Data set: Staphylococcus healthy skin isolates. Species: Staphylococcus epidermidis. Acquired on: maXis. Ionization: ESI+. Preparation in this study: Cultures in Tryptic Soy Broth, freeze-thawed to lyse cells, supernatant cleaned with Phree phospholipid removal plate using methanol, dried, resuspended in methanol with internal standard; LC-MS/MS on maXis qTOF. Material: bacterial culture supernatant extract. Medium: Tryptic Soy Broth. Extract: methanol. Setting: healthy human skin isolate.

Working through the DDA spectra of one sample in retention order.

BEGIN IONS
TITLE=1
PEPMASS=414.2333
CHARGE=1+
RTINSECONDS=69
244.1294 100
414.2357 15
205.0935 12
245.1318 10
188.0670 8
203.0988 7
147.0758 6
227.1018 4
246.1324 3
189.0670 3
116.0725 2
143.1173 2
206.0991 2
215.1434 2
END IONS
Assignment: Likely formula C18H31N5O6 ([M+H]+, ion C18H32N5O6+). Likely class: Polypeptides.
Possible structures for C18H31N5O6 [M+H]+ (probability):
- CC(N)C(=O)NC(C(=O)N1CCCC1C(=O)NC(CCC(N)=O)C(=O)O)C(C)C (in silico) (0.06)
- CCC(C)C(NC(=O)CN)C(=O)N1CCCC1C(=O)NC(CCC(N)=O)C(=O)O (in silico) (0.06)
- CC(C)CC(NC(=O)CN)C(=O)N1CCCC1C(=O)NC(CCC(N)=O)C(=O)O (in silico) (0.04)
- other (0.84)

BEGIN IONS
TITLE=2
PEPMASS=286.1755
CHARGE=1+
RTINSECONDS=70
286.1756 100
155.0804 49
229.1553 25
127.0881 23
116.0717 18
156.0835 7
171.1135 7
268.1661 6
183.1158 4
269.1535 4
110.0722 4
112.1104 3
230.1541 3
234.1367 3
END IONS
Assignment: Likely formula C13H23N3O4 ([M+H]+, ion C13H24N3O4+). Likely class: Polypeptides.
Possible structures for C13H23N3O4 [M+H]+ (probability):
- Gly-Pro-Ile, CCC(C)C(NC(=O)C1CCCN1C(=O)CN)C(=O)O (0.20)
- Gly-Pro-Leu, CC(C)CC(NC(=O)C1CCCN1C(=O)CN)C(=O)O (0.17)
- other (0.63)

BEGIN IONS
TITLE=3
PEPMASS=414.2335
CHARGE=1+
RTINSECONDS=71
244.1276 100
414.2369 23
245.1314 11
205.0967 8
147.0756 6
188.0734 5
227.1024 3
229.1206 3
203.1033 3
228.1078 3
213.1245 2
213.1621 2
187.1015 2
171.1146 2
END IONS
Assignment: Fragment formulas: 205.0967 C11H13N2O2+, 147.0756 C5H11N2O3+. Likely formula C18H31N5O6 ([M+H]+, ion C18H32N5O6+). Likely class: Polypeptides.
Possible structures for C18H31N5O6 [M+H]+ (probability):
- CC(N)C(=O)NC(C(=O)N1CCCC1C(=O)NC(CCC(N)=O)C(=O)O)C(C)C (in silico) (0.06)
- CCC(C)C(NC(=O)CN)C(=O)N1CCCC1C(=O)NC(CCC(N)=O)C(=O)O (in silico) (0.06)
- CC(C)CC(NC(=O)CN)C(=O)N1CCCC1C(=O)NC(CCC(N)=O)C(=O)O (in silico) (0.04)
- other (0.84)

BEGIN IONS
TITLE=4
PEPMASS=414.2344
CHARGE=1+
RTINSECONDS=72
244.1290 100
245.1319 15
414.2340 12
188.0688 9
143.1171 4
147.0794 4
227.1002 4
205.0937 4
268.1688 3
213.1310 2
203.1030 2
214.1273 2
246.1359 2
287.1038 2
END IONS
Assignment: Likely formula C18H31N5O6 ([M+H]+, ion C18H32N5O6+). Likely class: Polypeptides.
Possible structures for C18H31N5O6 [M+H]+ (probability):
- CC(N)C(=O)NC(C(=O)N1CCCC1C(=O)NC(CCC(N)=O)C(=O)O)C(C)C (in silico) (0.06)
- CCC(C)C(NC(=O)CN)C(=O)N1CCCC1C(=O)NC(CCC(N)=O)C(=O)O (in silico) (0.06)
- CC(C)CC(NC(=O)CN)C(=O)N1CCCC1C(=O)NC(CCC(N)=O)C(=O)O (in silico) (0.04)
- other (0.84)

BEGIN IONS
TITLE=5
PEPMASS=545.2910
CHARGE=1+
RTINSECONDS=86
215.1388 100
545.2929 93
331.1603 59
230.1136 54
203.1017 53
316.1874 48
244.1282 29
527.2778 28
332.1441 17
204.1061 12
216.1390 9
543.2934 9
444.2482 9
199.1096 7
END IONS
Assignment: Likely formula C23H40N6O9 ([M+H]+, ion C23H41N6O9+).
Possible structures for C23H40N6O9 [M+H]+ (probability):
- CC(C)C(NC(=O)C1CCCN1C(=O)C(NC(=O)C(CCC(N)=O)NC(=O)C(N)C(C)O)C(C)O)C(=O)O (in silico) (0.11)
- CCC(C)C(N)C(=O)NC(C(=O)NC(C(=O)NC(CC(N)=O)C(=O)N1CCCC1C(=O)O)C(C)O)C(C)O (0.09)
- other (0.80)

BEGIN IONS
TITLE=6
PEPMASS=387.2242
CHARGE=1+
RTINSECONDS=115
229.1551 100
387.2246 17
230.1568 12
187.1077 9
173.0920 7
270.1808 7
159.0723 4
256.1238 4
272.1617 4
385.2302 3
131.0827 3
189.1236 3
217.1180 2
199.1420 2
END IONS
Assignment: Likely formula C17H30N4O6 ([M+H]+, ion C17H31N4O6+). Likely class: Polypeptides.

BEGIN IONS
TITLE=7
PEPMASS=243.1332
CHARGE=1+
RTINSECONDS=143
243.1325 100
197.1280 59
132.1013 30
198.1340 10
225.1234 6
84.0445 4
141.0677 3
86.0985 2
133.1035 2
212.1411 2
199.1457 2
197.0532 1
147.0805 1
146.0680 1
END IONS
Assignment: Peaks explained: 225.1234 C11H17N2O3+, 197.1280 C10H17N2O2+, 132.1013 C6H14NO2+, 84.0445 C4H6NO+. Likely formula C11H18N2O4 ([M+H]+, ion C11H19N2O4+). Likely class: Carboxylic acids and derivatives.
Possible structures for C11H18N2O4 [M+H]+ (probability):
- Pyroglutamylleucine, CC(C)CC(NC(=O)C1CCC(=O)N1)C(=O)O (0.43)
- PyroglutamylIsoleucine, CCC(C)C(NC(=O)C1CCC(=O)N1)C(=O)O (0.09)
- other (0.48)

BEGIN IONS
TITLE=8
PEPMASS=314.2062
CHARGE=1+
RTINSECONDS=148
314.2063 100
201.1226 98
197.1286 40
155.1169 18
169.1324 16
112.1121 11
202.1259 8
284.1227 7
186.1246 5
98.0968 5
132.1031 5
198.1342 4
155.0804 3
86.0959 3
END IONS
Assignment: Peaks explained: 201.1226 C9H17N2O3+, 197.1286 C10H17N2O2+, 169.1324 C9H17N2O+, 155.1169 C8H15N2O+. The ion is C15H28N3O4+. Likely class: Carboxylic acids and derivatives.

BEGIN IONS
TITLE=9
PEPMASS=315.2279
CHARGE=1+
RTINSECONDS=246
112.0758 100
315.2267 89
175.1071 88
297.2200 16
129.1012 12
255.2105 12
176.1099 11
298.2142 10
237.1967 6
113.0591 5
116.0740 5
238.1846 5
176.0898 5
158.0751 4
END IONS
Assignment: Likely formula C16H30N2O4 ([M+H]+, ion C16H31N2O4+). Likely class: Carboxylic acids and derivatives.
Possible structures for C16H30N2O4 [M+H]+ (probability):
- CCCCCCCCC(=O)NC(CCCNC(C)=O)C(=O)O (in silico) (0.07)
- CCCCCCCCC(=O)NCCCC(NC(C)=O)C(=O)O (in silico) (0.05)
- other (0.88)

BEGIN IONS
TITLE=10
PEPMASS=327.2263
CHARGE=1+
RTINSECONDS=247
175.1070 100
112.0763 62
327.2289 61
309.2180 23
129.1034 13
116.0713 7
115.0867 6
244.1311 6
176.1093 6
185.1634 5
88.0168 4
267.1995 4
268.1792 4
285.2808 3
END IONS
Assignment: Fragments: 309.2180 C17H29N2O3+, 175.1070 C7H15N2O3+, 129.1034 C6H13N2O+, 116.0713 C5H10NO2+, 115.0867 C5H11N2O+, 112.0763 C6H10NO+. The ion is C17H31N2O4+. Likely class: Carboxylic acids and derivatives.

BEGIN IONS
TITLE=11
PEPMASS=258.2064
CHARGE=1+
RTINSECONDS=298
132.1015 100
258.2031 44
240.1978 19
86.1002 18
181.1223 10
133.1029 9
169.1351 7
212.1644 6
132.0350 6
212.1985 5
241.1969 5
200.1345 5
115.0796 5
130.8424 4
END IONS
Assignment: Assigned ions: 240.1978 C14H26NO2+, 212.1985 C13H26NO+, 212.1644 C12H22NO2+, 181.1223 C11H17O2+, 132.1015 C6H14NO2+. Likely formula C14H27NO3 ([M+H]+, ion C14H28NO3+).
Possible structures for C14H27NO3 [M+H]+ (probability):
- Leu-C8:0, CCCCCCCC(=O)NC(CC(C)C)C(=O)O (0.14)
- 3-methyl-2-(octanoylamino)pentanoic acid, CCCCCCCC(=O)NC(C(=O)O)C(C)CC (in silico) (0.06)
- other (0.80)

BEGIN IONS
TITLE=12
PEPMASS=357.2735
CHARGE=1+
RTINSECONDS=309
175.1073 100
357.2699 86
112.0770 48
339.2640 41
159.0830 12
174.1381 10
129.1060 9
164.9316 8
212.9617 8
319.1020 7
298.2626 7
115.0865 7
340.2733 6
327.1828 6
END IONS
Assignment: Main product ions: 339.2640 C19H35N2O3+, 175.1073 C7H15N2O3+, 115.0865 C5H11N2O+, 112.0770 C6H10NO+. Likely formula C19H36N2O4 ([M+H]+, ion C19H37N2O4+). Likely class: Carboxylic acids and derivatives.
Possible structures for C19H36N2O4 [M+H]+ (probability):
- CCCCCCCCCCCC(=O)NC(CCCNC(C)=O)C(=O)O (in silico) (0.09)
- CCCCCCCCCCCC(=O)NCCCC(NC(C)=O)C(=O)O (in silico) (0.09)
- other (0.82)

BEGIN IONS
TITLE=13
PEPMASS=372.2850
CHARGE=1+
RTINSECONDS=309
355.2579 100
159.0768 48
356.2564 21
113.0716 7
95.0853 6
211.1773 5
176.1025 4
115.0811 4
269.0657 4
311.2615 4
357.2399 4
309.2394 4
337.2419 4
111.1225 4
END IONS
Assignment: Likely formula C19H37N3O4 ([M+H]+, ion C19H38N3O4+). Likely class: Carboxylic acids and derivatives.

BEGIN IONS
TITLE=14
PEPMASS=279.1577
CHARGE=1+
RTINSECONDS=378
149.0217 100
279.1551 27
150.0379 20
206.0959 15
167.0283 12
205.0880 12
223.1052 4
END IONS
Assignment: Peaks explained: 205.0880 C12H13O3+, 149.0217 C8H5O3+. Likely formula C16H22O4 ([M+H]+, ion C16H23O4+).
Possible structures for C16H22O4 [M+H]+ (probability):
- Dibutyl phthalate, CCCCOC(=O)c1ccccc1C(=O)OCCCC (0.30)
- Diisobutyl phthalate, CC(C)COC(=O)c1ccccc1C(=O)OCC(C)C (0.06)
- Octyl hydrogen phthalate, CCCCCCCCOC(=O)c1ccccc1C(=O)O (0.05)
- Butyl isobutyl phthalate, CCCCOC(=O)c1ccccc1C(=O)OCC(C)C (0.03)
- other (0.56)

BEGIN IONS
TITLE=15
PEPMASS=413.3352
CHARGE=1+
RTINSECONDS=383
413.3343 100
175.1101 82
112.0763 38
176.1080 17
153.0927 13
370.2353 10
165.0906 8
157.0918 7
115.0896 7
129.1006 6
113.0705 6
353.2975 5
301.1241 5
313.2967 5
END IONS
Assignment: Fragments: 176.1080 C11H14NO+, 175.1101 C12H15O+, 153.0927 C9H13O2+, 112.0763 C6H10NO+. Likely formula C23H44N2O4 ([M+H]+, ion C23H45N2O4+). Likely class: Carboxylic acids and derivatives.
Possible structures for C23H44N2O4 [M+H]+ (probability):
- CCCCCCCCCCCCCCCC(=O)NC(CCCNC(C)=O)C(=O)O (in silico) (0.18)
- CCCCCCCCCCCCCCCC(=O)NCCCC(NC(C)=O)C(=O)O (0.12)
- other (0.70)

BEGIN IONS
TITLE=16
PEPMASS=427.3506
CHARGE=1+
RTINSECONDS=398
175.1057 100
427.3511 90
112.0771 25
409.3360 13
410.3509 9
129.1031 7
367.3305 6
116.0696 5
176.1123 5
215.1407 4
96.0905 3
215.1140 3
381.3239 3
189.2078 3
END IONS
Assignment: Fragments: 175.1057 C7H15N2O3+, 112.0771 C6H10NO+. Likely formula C24H46N2O4 ([M+H]+, ion C24H47N2O4+). Likely class: Carboxylic acids and derivatives.
Possible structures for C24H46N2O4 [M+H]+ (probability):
- CCCCCCCCCCCCCCCCC(=O)NC(CCCNC(C)=O)C(=O)O (in silico) (0.16)
- CCCCCCCCCCCCCCCCC(=O)NCCCC(NC(C)=O)C(=O)O (in silico) (0.07)
- other (0.77)

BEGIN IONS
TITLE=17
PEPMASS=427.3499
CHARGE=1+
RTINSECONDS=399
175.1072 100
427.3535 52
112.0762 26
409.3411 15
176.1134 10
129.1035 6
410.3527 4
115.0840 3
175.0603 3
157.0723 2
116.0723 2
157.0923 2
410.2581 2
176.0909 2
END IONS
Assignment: Assigned ions: 409.3411 C24H45N2O3+, 175.1072 C7H15N2O3+, 129.1035 C6H13N2O+, 112.0762 C6H10NO+. Likely formula C24H46N2O4 ([M+H]+, ion C24H47N2O4+). Likely class: Carboxylic acids and derivatives.
Possible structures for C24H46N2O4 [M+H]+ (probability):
- CCCCCCCCCCCCCCCCC(=O)NC(CCCNC(C)=O)C(=O)O (in silico) (0.16)
- CCCCCCCCCCCCCCCCC(=O)NCCCC(NC(C)=O)C(=O)O (in silico) (0.07)
- other (0.77)

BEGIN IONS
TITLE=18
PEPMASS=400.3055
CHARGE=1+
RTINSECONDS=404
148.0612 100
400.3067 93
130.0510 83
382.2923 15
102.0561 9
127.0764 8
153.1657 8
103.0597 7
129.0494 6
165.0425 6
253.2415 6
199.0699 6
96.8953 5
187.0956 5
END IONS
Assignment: Assigned ions: 382.2923 C22H40NO4+, 148.0612 C5H10NO4+, 130.0510 C5H8NO3+. Likely formula C22H41NO5 ([M+H]+, ion C22H42NO5+). Likely class: Carboxylic acids and derivatives.

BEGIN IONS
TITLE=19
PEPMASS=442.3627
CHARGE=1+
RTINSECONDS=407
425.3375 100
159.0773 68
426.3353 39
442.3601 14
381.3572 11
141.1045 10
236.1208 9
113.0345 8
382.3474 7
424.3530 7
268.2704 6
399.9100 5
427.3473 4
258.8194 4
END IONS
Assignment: Likely formula C24H47N3O4 ([M+H]+, ion C24H48N3O4+). Likely class: Carboxylic acids and derivatives.
Possible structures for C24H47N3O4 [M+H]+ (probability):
- 5-(carbamoylamino)-2-(octadecanoylamino)pentanoic acid, CCCCCCCCCCCCCCCCCC(=O)NC(CCCNC(N)=O)C(=O)O (in silico) (0.15)
- other (0.85)

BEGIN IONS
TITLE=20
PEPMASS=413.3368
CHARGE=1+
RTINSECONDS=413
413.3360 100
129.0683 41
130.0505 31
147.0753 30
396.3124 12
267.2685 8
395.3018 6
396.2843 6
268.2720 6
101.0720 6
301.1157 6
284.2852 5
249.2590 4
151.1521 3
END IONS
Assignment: Fragment formulas: 147.0753 C5H11N2O3+, 130.0505 C5H8NO3+, 129.0683 C10H9+. Likely formula C23H44N2O4 ([M+H]+, ion C23H45N2O4+). Likely class: Carboxylic acids and derivatives.

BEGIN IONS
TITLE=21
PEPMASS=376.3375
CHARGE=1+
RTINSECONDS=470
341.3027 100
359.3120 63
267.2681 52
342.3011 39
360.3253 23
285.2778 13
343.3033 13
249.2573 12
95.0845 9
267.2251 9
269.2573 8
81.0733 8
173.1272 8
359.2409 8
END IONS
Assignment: The ion is C21H46NO4+. Likely class: Glycerolipids.

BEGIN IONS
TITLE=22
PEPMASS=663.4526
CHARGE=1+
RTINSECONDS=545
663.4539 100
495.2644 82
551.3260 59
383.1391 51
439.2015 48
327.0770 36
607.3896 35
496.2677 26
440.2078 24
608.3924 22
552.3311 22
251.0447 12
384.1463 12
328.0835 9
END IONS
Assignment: Fragment formulas: 607.3896 C38H56O4P+, 551.3260 C34H48O4P+, 495.2644 C30H40O4P+, 439.2015 C26H32O4P+, 383.1391 C22H24O4P+. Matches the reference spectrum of Tris(2,4-di-tert-butylphenyl)phosphate. Formula C42H63O4P, ion [M+H]+, structure CC(C)(C)c1ccc(OP(=O)(Oc2ccc(C(C)(C)C)cc2C(C)(C)C)Oc2ccc(C(C)(C)C)cc2C(C)(C)C)c(C(C)(C)C)c1.

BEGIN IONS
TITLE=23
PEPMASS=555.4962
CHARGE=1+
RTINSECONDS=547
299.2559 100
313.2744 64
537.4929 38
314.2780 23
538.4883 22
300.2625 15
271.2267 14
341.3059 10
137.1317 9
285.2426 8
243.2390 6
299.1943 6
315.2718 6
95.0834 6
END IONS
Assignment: Likely formula C34H66O5 ([M+H]+, ion C34H67O5+).

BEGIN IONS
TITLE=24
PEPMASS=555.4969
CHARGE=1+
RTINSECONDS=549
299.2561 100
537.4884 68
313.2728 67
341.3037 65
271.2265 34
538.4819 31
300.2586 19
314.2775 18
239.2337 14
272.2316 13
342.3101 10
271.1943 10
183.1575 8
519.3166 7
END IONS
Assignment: Peaks explained: 537.4884 C34H65O4+, 299.2561 C18H35O3+. Likely formula C34H66O5 ([M+H]+, ion C34H67O5+). Likely class: Glycerolipids.
